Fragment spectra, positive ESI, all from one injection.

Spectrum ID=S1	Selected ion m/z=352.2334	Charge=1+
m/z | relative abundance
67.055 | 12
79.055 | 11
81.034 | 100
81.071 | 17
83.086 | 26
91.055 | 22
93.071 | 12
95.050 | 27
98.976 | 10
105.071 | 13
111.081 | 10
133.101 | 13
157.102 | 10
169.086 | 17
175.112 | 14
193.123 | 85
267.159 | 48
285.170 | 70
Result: Ion C16H34NO7+, likely [M+NH4]+ of C16H30O7; structure open. (p = 0.96). Collision energy 27.5.
Peak formulas, by exact mass: m/z 67.055 C5H7+; m/z 79.055 C6H7+; m/z 81.034 C5H5O+; m/z 81.071 C6H9+; m/z 83.086 C6H11+; m/z 91.055 C7H7+; m/z 93.071 C7H9+; m/z 95.050 C6H7O+; m/z 105.071 C8H9+; m/z 111.081 C7H11O+; m/z 133.101 C10H13+; m/z 157.102 C12H13+; m/z 169.086 C9H13O3+; m/z 175.112 C12H15O+; m/z 193.123 C12H17O2+; m/z 267.159 C15H23O4+ (loss of CH11NO3); m/z 285.170 C15H25O5+ (loss of CH9NO2)

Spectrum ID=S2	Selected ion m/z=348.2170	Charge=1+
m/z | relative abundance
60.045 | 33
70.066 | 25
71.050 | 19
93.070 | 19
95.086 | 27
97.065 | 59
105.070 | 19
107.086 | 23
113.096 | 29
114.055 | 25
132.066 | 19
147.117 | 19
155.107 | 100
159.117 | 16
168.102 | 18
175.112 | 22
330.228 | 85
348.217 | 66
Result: Ion formula C20H30NO4+; adduct and structure open. (p = 1.00). Collision energy 27.5.
Peak formulas, by exact mass: m/z 60.045 C2H6NO+; m/z 70.066 C4H8N+; m/z 71.050 C4H7O+; m/z 93.070 C7H9+; m/z 95.086 C7H11+; m/z 97.065 C6H9O+; m/z 105.070 C8H9+; m/z 107.086 C8H11+; m/z 113.096 C7H13O+; m/z 114.055 C5H8NO2+; m/z 132.066 C5H10NO3+; m/z 147.117 C11H15+; m/z 155.107 C9H15O2+; m/z 159.117 C12H15+; m/z 168.102 C9H14NO2+; m/z 175.112 C12H15O+; m/z 348.217 C20H30NO4+ precursor

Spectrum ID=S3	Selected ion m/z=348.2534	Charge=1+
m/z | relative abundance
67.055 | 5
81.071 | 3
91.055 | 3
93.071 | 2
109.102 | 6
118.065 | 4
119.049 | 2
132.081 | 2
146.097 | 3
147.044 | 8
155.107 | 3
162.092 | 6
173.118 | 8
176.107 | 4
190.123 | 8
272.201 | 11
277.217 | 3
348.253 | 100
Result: Ion formula C21H34NO3+; adduct and structure open. (p = 0.96). Collision energy 27.5.
Peak formulas, by exact mass: m/z 67.055 C5H7+; m/z 81.071 C6H9+; m/z 91.055 C7H7+; m/z 93.071 C7H9+; m/z 109.102 C8H13+; m/z 118.065 C8H8N+; m/z 119.049 C8H7O+; m/z 132.081 C9H10N+; m/z 146.097 C10H12N+; m/z 147.044 C9H7O2+; m/z 155.107 C9H15O2+; m/z 162.092 C10H12NO+; m/z 173.118 C9H17O3+; m/z 176.107 C11H14NO+; m/z 190.123 C12H16NO+; m/z 272.201 C18H26NO+ (loss of C3H8O2); m/z 277.217 C18H29O2+ (loss of C3H5NO); m/z 348.253 C21H34NO3+ precursor

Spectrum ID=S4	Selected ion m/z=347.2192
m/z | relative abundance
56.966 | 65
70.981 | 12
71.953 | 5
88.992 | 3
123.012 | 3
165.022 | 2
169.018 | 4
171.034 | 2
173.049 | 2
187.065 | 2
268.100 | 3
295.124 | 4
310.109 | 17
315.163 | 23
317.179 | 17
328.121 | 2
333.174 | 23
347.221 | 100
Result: Unknown. Collision energy 27.5.

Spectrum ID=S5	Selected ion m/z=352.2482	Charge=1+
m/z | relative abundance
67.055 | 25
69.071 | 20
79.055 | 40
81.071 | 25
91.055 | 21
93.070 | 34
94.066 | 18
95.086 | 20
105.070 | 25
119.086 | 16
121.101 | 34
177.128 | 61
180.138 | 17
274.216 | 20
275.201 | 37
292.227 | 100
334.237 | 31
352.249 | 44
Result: Ion formula C20H34NO4+; adduct and structure open. (p = 0.99). Collision energy 27.5.
Peak formulas, by exact mass: m/z 67.055 C5H7+; m/z 69.071 C5H9+; m/z 79.055 C6H7+; m/z 81.071 C6H9+; m/z 91.055 C7H7+; m/z 93.070 C7H9+; m/z 94.066 C6H8N+; m/z 95.086 C7H11+; m/z 105.070 C8H9+; m/z 119.086 C9H11+; m/z 121.101 C9H13+; m/z 177.128 C12H17O+; m/z 180.138 C11H18NO+; m/z 275.201 C18H27O2+ (loss of C2H7NO2); m/z 292.227 C18H30NO2+ (loss of C2H4O2); m/z 352.249 C20H34NO4+ precursor

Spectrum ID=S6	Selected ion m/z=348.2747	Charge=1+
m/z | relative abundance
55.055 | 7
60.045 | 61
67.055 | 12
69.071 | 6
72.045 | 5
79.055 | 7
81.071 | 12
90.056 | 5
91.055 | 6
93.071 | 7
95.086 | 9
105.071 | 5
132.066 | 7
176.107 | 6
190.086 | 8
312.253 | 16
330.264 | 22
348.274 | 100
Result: Ion C18H38NO5+, likely [M+H]+ of C18H37NO5; structure open. (p = 0.96). Collision energy 27.5.
Peak formulas, by exact mass: m/z 55.055 C4H7+; m/z 60.045 C2H6NO+; m/z 67.055 C5H7+; m/z 69.071 C5H9+; m/z 72.045 C3H6NO+; m/z 79.055 C6H7+; m/z 81.071 C6H9+; m/z 90.056 C3H8NO2+; m/z 91.055 C7H7+; m/z 93.071 C7H9+; m/z 95.086 C7H11+; m/z 105.071 C8H9+; m/z 132.066 C5H10NO3+; m/z 176.107 C11H14NO+; m/z 312.253 C18H34NO3+ (loss of 2 H2O); m/z 330.264 C18H36NO4+ (loss of H2O); m/z 348.274 C18H38NO5+ precursor

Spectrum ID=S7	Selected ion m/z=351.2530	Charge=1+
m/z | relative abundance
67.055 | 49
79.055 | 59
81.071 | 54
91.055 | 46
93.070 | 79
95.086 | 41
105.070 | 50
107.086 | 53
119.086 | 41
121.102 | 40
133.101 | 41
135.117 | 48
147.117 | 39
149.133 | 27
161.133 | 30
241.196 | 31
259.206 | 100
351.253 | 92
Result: Ion formula C21H35O4+; adduct and structure open. (p = 1.00). Collision energy 27.5.
Peak formulas, by exact mass: m/z 67.055 C5H7+; m/z 79.055 C6H7+; m/z 81.071 C6H9+; m/z 91.055 C7H7+; m/z 93.070 C7H9+; m/z 95.086 C7H11+; m/z 105.070 C8H9+; m/z 107.086 C8H11+; m/z 119.086 C9H11+; m/z 121.102 C9H13+; m/z 133.101 C10H13+; m/z 135.117 C10H15+; m/z 147.117 C11H15+; m/z 149.133 C11H17+; m/z 161.133 C12H17+; m/z 241.196 C18H25+; m/z 259.206 C18H27O+ (loss of C3H8O3); m/z 351.253 C21H35O4+ precursor

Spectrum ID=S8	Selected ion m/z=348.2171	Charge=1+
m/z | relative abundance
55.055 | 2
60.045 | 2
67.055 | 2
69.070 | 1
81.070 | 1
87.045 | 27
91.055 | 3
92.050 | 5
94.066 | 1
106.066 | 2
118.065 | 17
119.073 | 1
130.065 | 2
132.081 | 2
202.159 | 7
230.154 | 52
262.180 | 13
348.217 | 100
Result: Ion formula C20H30NO4+; adduct and structure open. (p = 0.99). Collision energy 27.5.
Peak formulas, by exact mass: m/z 87.045 C4H7O2+; m/z 91.055 C7H7+; m/z 92.050 C6H6N+; m/z 118.065 C8H8N+; m/z 202.159 C14H20N+; m/z 230.154 C15H20NO+; m/z 262.180 C16H24NO2+ (loss of C4H6O2); m/z 348.217 C20H30NO4+ precursor

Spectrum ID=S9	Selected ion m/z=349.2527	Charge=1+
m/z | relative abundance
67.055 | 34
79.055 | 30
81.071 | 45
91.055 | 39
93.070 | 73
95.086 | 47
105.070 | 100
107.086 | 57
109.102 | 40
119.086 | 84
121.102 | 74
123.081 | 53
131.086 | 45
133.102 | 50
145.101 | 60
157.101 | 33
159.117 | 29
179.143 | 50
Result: Ion formula C25H33O+; adduct and structure open. (p = 0.91). Collision energy 27.5.
Peak formulas, by exact mass: m/z 67.055 C5H7+; m/z 79.055 C6H7+; m/z 81.071 C6H9+; m/z 91.055 C7H7+; m/z 93.070 C7H9+; m/z 95.086 C7H11+; m/z 105.070 C8H9+; m/z 107.086 C8H11+; m/z 109.102 C8H13+; m/z 119.086 C9H11+; m/z 121.102 C9H13+; m/z 123.081 C8H11O+; m/z 131.086 C10H11+; m/z 133.102 C10H13+; m/z 145.101 C11H13+; m/z 157.101 C12H13+; m/z 159.117 C12H15+; m/z 179.143 C12H19O+
Structure candidates, most likely first: CC(C=O)=CC=CC=C(C)C=CC=C(C)C=CC1C(C)=CC(O)CC1(C)C as [M+H-H2O]+ (9%); CC(C=O)=CC=CC=C(C)C=CC=C(C)C=CC1C(C)=CC=CC1(C)C as [M+H]+ (in silico) (4%); CC(C)=CC=CC(C)=CC=CC(C)=CC=CC=C(C)C=CC=C(C)C=O as [M+H]+ (in silico) (3%); none of these (84%)

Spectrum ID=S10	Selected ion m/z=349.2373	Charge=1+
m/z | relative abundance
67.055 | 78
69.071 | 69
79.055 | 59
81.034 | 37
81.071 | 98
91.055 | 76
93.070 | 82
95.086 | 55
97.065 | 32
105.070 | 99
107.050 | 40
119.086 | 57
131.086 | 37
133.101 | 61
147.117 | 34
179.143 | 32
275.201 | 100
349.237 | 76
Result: Ion formula C21H33O4+; adduct and structure open. (p = 1.00). Collision energy 27.5.
Peak formulas, by exact mass: m/z 67.055 C5H7+; m/z 69.071 C5H9+; m/z 79.055 C6H7+; m/z 81.034 C5H5O+; m/z 81.071 C6H9+; m/z 91.055 C7H7+; m/z 93.070 C7H9+; m/z 95.086 C7H11+; m/z 97.065 C6H9O+; m/z 105.070 C8H9+; m/z 107.050 C7H7O+; m/z 119.086 C9H11+; m/z 131.086 C10H11+; m/z 133.101 C10H13+; m/z 147.117 C11H15+; m/z 179.143 C12H19O+; m/z 275.201 C18H27O2+ (loss of C3H6O2); m/z 349.237 C21H33O4+ precursor
Structure candidates for C21H34O5 [M+H-H2O]+, most likely first: CCC=CCC1C(=O)C=CC1CCCCCCCC(=O)OCC(O)CO (38%); none of these (62%)

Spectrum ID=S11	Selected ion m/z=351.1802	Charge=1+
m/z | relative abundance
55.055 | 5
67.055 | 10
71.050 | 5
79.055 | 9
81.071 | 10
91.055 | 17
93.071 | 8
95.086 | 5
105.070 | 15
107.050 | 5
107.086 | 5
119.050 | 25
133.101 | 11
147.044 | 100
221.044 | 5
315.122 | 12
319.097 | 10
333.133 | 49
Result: Ion C19H27O6+, likely [M+H]+ of C19H26O6; structure open. (p = 0.91). Collision energy 27.5.
Peak formulas, by exact mass: m/z 55.055 C4H7+; m/z 67.055 C5H7+; m/z 71.050 C4H7O+; m/z 79.055 C6H7+; m/z 81.071 C6H9+; m/z 91.055 C7H7+; m/z 93.071 C7H9+; m/z 95.086 C7H11+; m/z 105.070 C8H9+; m/z 107.050 C7H7O+; m/z 107.086 C8H11+; m/z 119.050 C8H7O+; m/z 133.101 C10H13+; m/z 147.044 C9H7O2+; m/z 221.044 C11H9O5+

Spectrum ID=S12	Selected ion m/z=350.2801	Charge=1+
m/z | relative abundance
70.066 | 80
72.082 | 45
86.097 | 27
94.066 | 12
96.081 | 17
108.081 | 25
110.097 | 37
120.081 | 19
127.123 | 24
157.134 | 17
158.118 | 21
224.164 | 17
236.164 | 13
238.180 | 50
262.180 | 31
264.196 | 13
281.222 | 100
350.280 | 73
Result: Ion formula C20H36N3O2+; adduct and structure open. (p = 0.98). Collision energy 27.5.
Peak formulas, by exact mass: m/z 70.066 C4H8N+; m/z 72.082 C4H10N+; m/z 86.097 C5H12N+; m/z 94.066 C6H8N+; m/z 96.081 C6H10N+; m/z 108.081 C7H10N+; m/z 110.097 C7H12N+; m/z 120.081 C8H10N+; m/z 127.123 C7H15N2+; m/z 157.134 C8H17N2O+; m/z 158.118 C8H16NO2+; m/z 224.164 C13H22NO2+; m/z 238.180 C14H24NO2+; m/z 262.180 C16H24NO2+ (loss of C4H12N2); m/z 264.196 C16H26NO2+ (loss of C4H10N2); m/z 281.222 C16H29N2O2+ (loss of C4H7N); m/z 350.280 C20H36N3O2+ precursor

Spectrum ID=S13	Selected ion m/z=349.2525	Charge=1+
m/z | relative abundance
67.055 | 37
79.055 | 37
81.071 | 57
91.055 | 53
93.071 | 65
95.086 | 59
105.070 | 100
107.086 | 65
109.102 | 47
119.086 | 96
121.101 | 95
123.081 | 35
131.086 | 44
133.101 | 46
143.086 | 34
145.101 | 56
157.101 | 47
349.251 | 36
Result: Ion formula C25H33O+; adduct and structure open. (p = 0.91). Collision energy 27.5.
Peak formulas, by exact mass: m/z 67.055 C5H7+; m/z 79.055 C6H7+; m/z 81.071 C6H9+; m/z 91.055 C7H7+; m/z 93.071 C7H9+; m/z 95.086 C7H11+; m/z 105.070 C8H9+; m/z 107.086 C8H11+; m/z 109.102 C8H13+; m/z 119.086 C9H11+; m/z 121.101 C9H13+; m/z 123.081 C8H11O+; m/z 131.086 C10H11+; m/z 133.101 C10H13+; m/z 143.086 C11H11+; m/z 145.101 C11H13+; m/z 157.101 C12H13+; m/z 349.251 C25H33O+ precursor
Structure candidates, most likely first: CC(C=O)=CC=CC=C(C)C=CC=C(C)C=CC1C(C)=CC(O)CC1(C)C as [M+H-H2O]+ (9%); CC(C=O)=CC=CC=C(C)C=CC=C(C)C=CC1C(C)=CC=CC1(C)C as [M+H]+ (in silico) (4%); CC(C)=CC=CC(C)=CC=CC(C)=CC=CC=C(C)C=CC=C(C)C=O as [M+H]+ (in silico) (3%); none of these (84%)

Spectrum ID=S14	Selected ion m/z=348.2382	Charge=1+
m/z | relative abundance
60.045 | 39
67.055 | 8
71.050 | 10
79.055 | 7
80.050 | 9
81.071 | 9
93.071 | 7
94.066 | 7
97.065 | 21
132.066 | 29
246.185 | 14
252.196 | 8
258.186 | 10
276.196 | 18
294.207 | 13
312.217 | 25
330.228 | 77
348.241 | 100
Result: Ion C17H34NO6+, likely [M+H]+ of C17H33NO6; structure open. Likely class: Pyrrolidines. (p = 0.92). Collision energy 27.5.
Peak formulas, by exact mass: m/z 60.045 C2H6NO+; m/z 67.055 C5H7+; m/z 71.050 C4H7O+; m/z 79.055 C6H7+; m/z 80.050 C5H6N+; m/z 81.071 C6H9+; m/z 93.071 C7H9+; m/z 94.066 C6H8N+; m/z 97.065 C6H9O+; m/z 132.066 C5H10NO3+; m/z 246.185 C16H24NO+; m/z 252.196 C15H26NO2+ (loss of C2H8O4); m/z 258.186 C17H24NO+ (loss of H10O5); m/z 276.196 C17H26NO2+ (loss of H8O4); m/z 294.207 C17H28NO3+ (loss of 3 H2O); m/z 312.217 C17H30NO4+ (loss of 2 H2O); m/z 330.228 C17H32NO5+ (loss of H2O); m/z 348.241 C17H34NO6+ precursor
Structure candidates for C17H33NO6 [M+H]+, most likely first: O=C(CCCO)CCCCCCCC(O)C1NC(CO)C(O)C1O (in silico) (12%); O=C(CCCCO)CCCCCCC(O)C1NC(CO)C(O)C1O (in silico) (5%); none of these (83%)

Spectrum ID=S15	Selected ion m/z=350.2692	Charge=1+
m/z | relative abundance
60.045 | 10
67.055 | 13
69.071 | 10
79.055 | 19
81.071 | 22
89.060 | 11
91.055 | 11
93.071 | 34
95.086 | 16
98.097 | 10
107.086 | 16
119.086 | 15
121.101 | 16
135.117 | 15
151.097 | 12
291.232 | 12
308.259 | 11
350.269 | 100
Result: Ion formula C21H36NO3+; adduct and structure open. (p = 1.00). Collision energy 27.5.
Peak formulas, by exact mass: m/z 60.045 C2H6NO+; m/z 67.055 C5H7+; m/z 69.071 C5H9+; m/z 79.055 C6H7+; m/z 81.071 C6H9+; m/z 91.055 C7H7+; m/z 93.071 C7H9+; m/z 95.086 C7H11+; m/z 98.097 C6H12N+; m/z 107.086 C8H11+; m/z 119.086 C9H11+; m/z 121.101 C9H13+; m/z 135.117 C10H15+; m/z 291.232 C19H31O2+ (loss of C2H5NO); m/z 308.259 C19H34NO2+ (loss of C2H2O); m/z 350.269 C21H36NO3+ precursor

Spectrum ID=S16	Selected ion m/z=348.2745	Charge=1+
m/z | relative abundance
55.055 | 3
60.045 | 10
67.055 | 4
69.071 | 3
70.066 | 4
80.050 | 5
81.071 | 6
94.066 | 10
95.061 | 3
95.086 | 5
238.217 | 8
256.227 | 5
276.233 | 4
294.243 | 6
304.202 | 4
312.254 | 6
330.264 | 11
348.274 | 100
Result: Ion C18H38NO5+, likely [M+H]+ of C18H37NO5; structure open. (p = 0.96). Collision energy 27.5.
Peak formulas, by exact mass: m/z 55.055 C4H7+; m/z 60.045 C2H6NO+; m/z 67.055 C5H7+; m/z 69.071 C5H9+; m/z 70.066 C4H8N+; m/z 80.050 C5H6N+; m/z 81.071 C6H9+; m/z 94.066 C6H8N+; m/z 95.086 C7H11+; m/z 238.217 C15H28NO+; m/z 276.233 C18H30NO+ (loss of H8O4); m/z 294.243 C18H32NO2+ (loss of 3 H2O); m/z 312.254 C18H34NO3+ (loss of 2 H2O); m/z 330.264 C18H36NO4+ (loss of H2O); m/z 348.274 C18H38NO5+ precursor
Structure candidates for C18H37NO5 [M+H]+, most likely first: OCCCCCCCCCCCCC(O)C1NC(CO)C(O)C1O (21%); OCCCCC(O)CCCCCCCCC1NC(CO)C(O)C1O (12%); Broussonetine M, OCCCC(O)CCCCCCCCCC1NC(CO)C(O)C1O (8%); none of these (59%)

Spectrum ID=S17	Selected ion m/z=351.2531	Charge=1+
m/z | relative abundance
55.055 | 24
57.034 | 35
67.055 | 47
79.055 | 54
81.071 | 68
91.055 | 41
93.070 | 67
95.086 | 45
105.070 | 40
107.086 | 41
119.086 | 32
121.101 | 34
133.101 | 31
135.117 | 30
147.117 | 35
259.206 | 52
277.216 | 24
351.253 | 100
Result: Ion formula C21H35O4+; adduct and structure open. (p = 1.00). Collision energy 27.5.
Peak formulas, by exact mass: m/z 55.055 C4H7+; m/z 57.034 C3H5O+; m/z 67.055 C5H7+; m/z 79.055 C6H7+; m/z 81.071 C6H9+; m/z 91.055 C7H7+; m/z 93.070 C7H9+; m/z 95.086 C7H11+; m/z 105.070 C8H9+; m/z 107.086 C8H11+; m/z 119.086 C9H11+; m/z 121.101 C9H13+; m/z 133.101 C10H13+; m/z 135.117 C10H15+; m/z 147.117 C11H15+; m/z 259.206 C18H27O+ (loss of C3H8O3); m/z 277.216 C18H29O2+ (loss of C3H6O2); m/z 351.253 C21H35O4+ precursor

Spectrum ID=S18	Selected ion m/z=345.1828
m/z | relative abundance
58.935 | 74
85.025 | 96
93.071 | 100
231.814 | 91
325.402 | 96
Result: No confident match or formula. Collision energy 27.5.

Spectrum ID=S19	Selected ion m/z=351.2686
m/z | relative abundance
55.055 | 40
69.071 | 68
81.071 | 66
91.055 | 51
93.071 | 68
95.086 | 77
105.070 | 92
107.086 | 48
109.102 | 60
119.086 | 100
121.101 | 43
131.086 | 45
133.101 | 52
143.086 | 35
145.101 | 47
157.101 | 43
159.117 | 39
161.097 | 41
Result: No annotation. Collision energy 27.5.

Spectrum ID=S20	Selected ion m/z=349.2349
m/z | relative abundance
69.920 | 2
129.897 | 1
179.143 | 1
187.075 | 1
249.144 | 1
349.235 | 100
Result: Not annotated. Collision energy 27.5.

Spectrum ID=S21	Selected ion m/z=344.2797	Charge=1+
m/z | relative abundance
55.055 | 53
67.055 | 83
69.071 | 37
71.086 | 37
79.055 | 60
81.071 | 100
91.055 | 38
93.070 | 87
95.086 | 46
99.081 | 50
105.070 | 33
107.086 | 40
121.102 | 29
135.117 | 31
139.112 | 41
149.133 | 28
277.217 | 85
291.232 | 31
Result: Ion C19H38NO4+, likely [M+NH4]+ of C19H34O4; structure open. Likely class: Fatty Acyls. (p = 0.95). Collision energy 27.5.
Peak formulas, by exact mass: m/z 55.055 C4H7+; m/z 67.055 C5H7+; m/z 69.071 C5H9+; m/z 71.086 C5H11+; m/z 79.055 C6H7+; m/z 81.071 C6H9+; m/z 91.055 C7H7+; m/z 93.070 C7H9+; m/z 95.086 C7H11+; m/z 99.081 C6H11O+; m/z 105.070 C8H9+; m/z 107.086 C8H11+; m/z 121.102 C9H13+; m/z 135.117 C10H15+; m/z 139.112 C9H15O+; m/z 149.133 C11H17+; m/z 277.217 C18H29O2+ (loss of CH9NO2); m/z 291.232 C19H31O2+ (loss of 2 H2O + NH3)

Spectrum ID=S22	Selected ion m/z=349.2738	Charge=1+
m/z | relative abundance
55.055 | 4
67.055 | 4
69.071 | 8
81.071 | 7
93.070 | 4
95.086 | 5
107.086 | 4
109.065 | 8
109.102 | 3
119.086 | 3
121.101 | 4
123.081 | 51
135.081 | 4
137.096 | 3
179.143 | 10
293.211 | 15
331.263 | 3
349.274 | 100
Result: Ion C22H37O3+, likely [M+H]+ of C22H36O3; structure open. (p = 0.78). Collision energy 27.5.
Peak formulas, by exact mass: m/z 55.055 C4H7+; m/z 67.055 C5H7+; m/z 69.071 C5H9+; m/z 81.071 C6H9+; m/z 93.070 C7H9+; m/z 95.086 C7H11+; m/z 107.086 C8H11+; m/z 109.065 C7H9O+; m/z 109.102 C8H13+; m/z 119.086 C9H11+; m/z 121.101 C9H13+; m/z 123.081 C8H11O+; m/z 135.081 C9H11O+; m/z 137.096 C9H13O+; m/z 179.143 C12H19O+; m/z 293.211 C18H29O3+ (loss of C4H8); m/z 349.274 C22H37O3+ precursor
Structure candidates for C22H36O3 [M+H]+, most likely first: CCCC=Cc1oc(CCCCCCCCCCC(=O)O)c(C)c1C (41%); none of these (59%)

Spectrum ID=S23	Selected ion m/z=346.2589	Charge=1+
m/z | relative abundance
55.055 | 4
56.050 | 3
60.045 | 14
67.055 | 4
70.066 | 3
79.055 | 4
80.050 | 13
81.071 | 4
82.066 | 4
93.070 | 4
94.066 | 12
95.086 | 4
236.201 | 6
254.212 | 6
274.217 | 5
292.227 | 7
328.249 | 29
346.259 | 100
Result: Ion C18H36NO5+, likely [M+H]+ of C18H35NO5; structure open. (p = 0.96). Collision energy 27.5.
Peak formulas, by exact mass: m/z 55.055 C4H7+; m/z 56.050 C3H6N+; m/z 60.045 C2H6NO+; m/z 67.055 C5H7+; m/z 70.066 C4H8N+; m/z 79.055 C6H7+; m/z 80.050 C5H6N+; m/z 81.071 C6H9+; m/z 82.066 C5H8N+; m/z 93.070 C7H9+; m/z 94.066 C6H8N+; m/z 95.086 C7H11+; m/z 236.201 C15H26NO+; m/z 254.212 C15H28NO2+ (loss of C3H8O3); m/z 274.217 C18H28NO+ (loss of H8O4); m/z 328.249 C18H34NO4+ (loss of H2O); m/z 346.259 C18H36NO5+ precursor

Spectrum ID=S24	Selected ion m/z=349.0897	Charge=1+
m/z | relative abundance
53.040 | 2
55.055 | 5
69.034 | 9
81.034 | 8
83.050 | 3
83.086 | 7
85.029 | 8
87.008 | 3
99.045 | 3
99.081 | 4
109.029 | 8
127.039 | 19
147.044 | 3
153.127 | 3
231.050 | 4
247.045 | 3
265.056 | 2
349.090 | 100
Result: Ion C15H18NaO8+, likely [M+Na]+ of C15H18O8; structure open. (p = 0.98). Collision energy 27.5.
Peak formulas, by exact mass: m/z 53.040 C4H5+; m/z 55.055 C4H7+; m/z 69.034 C4H5O+; m/z 81.034 C5H5O+; m/z 83.050 C5H7O+; m/z 83.086 C6H11+; m/z 85.029 C4H5O2+; m/z 87.008 C3H3O3+; m/z 99.045 C5H7O2+; m/z 99.081 C6H11O+; m/z 109.029 C6H5O2+; m/z 127.039 C6H7O3+; m/z 147.044 C9H7O2+; m/z 231.050 C9H11O7+; m/z 247.045 C9H11O8+; m/z 349.090 C15H18NaO8+ precursor

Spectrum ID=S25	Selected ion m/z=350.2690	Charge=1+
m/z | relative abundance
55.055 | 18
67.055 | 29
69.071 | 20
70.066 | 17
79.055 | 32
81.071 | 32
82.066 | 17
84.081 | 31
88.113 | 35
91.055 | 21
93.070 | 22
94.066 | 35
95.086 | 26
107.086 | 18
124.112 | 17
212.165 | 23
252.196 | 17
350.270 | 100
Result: Ion formula C21H36NO3+; adduct and structure open. (p = 0.99). Collision energy 27.5.
Peak formulas, by exact mass: m/z 55.055 C4H7+; m/z 67.055 C5H7+; m/z 69.071 C5H9+; m/z 70.066 C4H8N+; m/z 79.055 C6H7+; m/z 81.071 C6H9+; m/z 82.066 C5H8N+; m/z 84.081 C5H10N+; m/z 88.113 C5H14N+; m/z 91.055 C7H7+; m/z 93.070 C7H9+; m/z 94.066 C6H8N+; m/z 95.086 C7H11+; m/z 107.086 C8H11+; m/z 124.112 C8H14N+; m/z 212.165 C12H22NO2+; m/z 252.196 C15H26NO2+ (loss of C6H10O); m/z 350.270 C21H36NO3+ precursor

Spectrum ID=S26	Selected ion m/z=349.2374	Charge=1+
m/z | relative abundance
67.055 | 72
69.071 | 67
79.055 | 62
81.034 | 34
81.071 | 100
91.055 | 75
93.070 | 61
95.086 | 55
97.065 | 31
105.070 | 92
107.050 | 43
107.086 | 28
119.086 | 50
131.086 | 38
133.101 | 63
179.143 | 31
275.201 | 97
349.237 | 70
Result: Ion formula C21H33O4+; adduct and structure open. (p = 1.00). Collision energy 27.5.
Peak formulas, by exact mass: m/z 67.055 C5H7+; m/z 69.071 C5H9+; m/z 79.055 C6H7+; m/z 81.034 C5H5O+; m/z 81.071 C6H9+; m/z 91.055 C7H7+; m/z 93.070 C7H9+; m/z 95.086 C7H11+; m/z 97.065 C6H9O+; m/z 105.070 C8H9+; m/z 107.050 C7H7O+; m/z 107.086 C8H11+; m/z 119.086 C9H11+; m/z 131.086 C10H11+; m/z 133.101 C10H13+; m/z 179.143 C12H19O+; m/z 275.201 C18H27O2+ (loss of C3H6O2); m/z 349.237 C21H33O4+ precursor
Structure candidates for C21H34O5 [M+H-H2O]+, most likely first: CCC=CCC1C(=O)C=CC1CCCCCCCC(=O)OCC(O)CO (38%); none of these (62%)

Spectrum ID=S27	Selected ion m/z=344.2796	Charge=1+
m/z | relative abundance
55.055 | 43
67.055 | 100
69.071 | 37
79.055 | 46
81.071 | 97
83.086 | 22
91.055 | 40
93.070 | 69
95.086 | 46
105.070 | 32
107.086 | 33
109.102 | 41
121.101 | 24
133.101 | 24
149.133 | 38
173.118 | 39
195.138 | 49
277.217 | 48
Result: Ion C19H38NO4+, likely [M+NH4]+ of C19H34O4; structure open. (p = 0.97). Collision energy 27.5.
Peak formulas, by exact mass: m/z 55.055 C4H7+; m/z 67.055 C5H7+; m/z 69.071 C5H9+; m/z 79.055 C6H7+; m/z 81.071 C6H9+; m/z 83.086 C6H11+; m/z 91.055 C7H7+; m/z 93.070 C7H9+; m/z 95.086 C7H11+; m/z 105.070 C8H9+; m/z 107.086 C8H11+; m/z 109.102 C8H13+; m/z 121.101 C9H13+; m/z 133.101 C10H13+; m/z 149.133 C11H17+; m/z 173.118 C9H17O3+; m/z 277.217 C18H29O2+ (loss of CH9NO2)

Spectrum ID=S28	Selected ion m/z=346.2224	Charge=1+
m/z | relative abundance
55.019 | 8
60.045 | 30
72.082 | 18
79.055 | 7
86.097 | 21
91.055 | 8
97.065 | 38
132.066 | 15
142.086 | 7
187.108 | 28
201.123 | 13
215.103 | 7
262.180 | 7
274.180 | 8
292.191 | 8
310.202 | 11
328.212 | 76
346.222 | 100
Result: Ion C17H32NO6+, likely [M+H]+ of C17H31NO6; structure open. (p = 0.96). Collision energy 27.5.
Peak formulas, by exact mass: m/z 55.019 C3H3O+; m/z 60.045 C2H6NO+; m/z 72.082 C4H10N+; m/z 79.055 C6H7+; m/z 86.097 C5H12N+; m/z 91.055 C7H7+; m/z 97.065 C6H9O+; m/z 132.066 C5H10NO3+; m/z 142.086 C7H12NO2+; m/z 262.180 C16H24NO2+ (loss of CH8O4); m/z 274.180 C17H24NO2+ (loss of H8O4); m/z 292.191 C17H26NO3+ (loss of 3 H2O); m/z 310.202 C17H28NO4+ (loss of 2 H2O); m/z 328.212 C17H30NO5+ (loss of H2O); m/z 346.222 C17H32NO6+ precursor
Structure candidates for C17H31NO6 [M+H]+, most likely first: OCC1NC(C(O)CCCC2CCCC3(CCCO3)O2)C(O)C1O (in silico) (7%); O=C(CCCO)CCCCC(O)C1CCC2C(O)C(O)C(CO)N12 (in silico) (3%); none of these (90%)

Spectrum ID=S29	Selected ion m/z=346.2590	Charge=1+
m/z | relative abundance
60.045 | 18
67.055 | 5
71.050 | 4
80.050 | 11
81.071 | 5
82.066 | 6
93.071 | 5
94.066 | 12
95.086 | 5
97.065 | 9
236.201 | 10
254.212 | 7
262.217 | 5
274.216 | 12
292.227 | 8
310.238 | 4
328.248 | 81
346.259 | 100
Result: Ion C18H36NO5+, likely [M+H]+ of C18H35NO5; structure open. (p = 0.96). Collision energy 27.5.
Peak formulas, by exact mass: m/z 60.045 C2H6NO+; m/z 67.055 C5H7+; m/z 71.050 C4H7O+; m/z 80.050 C5H6N+; m/z 81.071 C6H9+; m/z 82.066 C5H8N+; m/z 93.071 C7H9+; m/z 94.066 C6H8N+; m/z 95.086 C7H11+; m/z 97.065 C6H9O+; m/z 236.201 C15H26NO+; m/z 254.212 C15H28NO2+ (loss of C3H8O3); m/z 262.217 C17H28NO+ (loss of CH8O4); m/z 292.227 C18H30NO2+ (loss of 3 H2O); m/z 328.248 C18H34NO4+ (loss of H2O); m/z 346.259 C18H36NO5+ precursor

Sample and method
Source given for the study: Broussonetia papyrifera
Acquired on: Q Exactive
Project: Reference metabolome of Broussonetia papyrifera, several tissues, redundant spectra removed
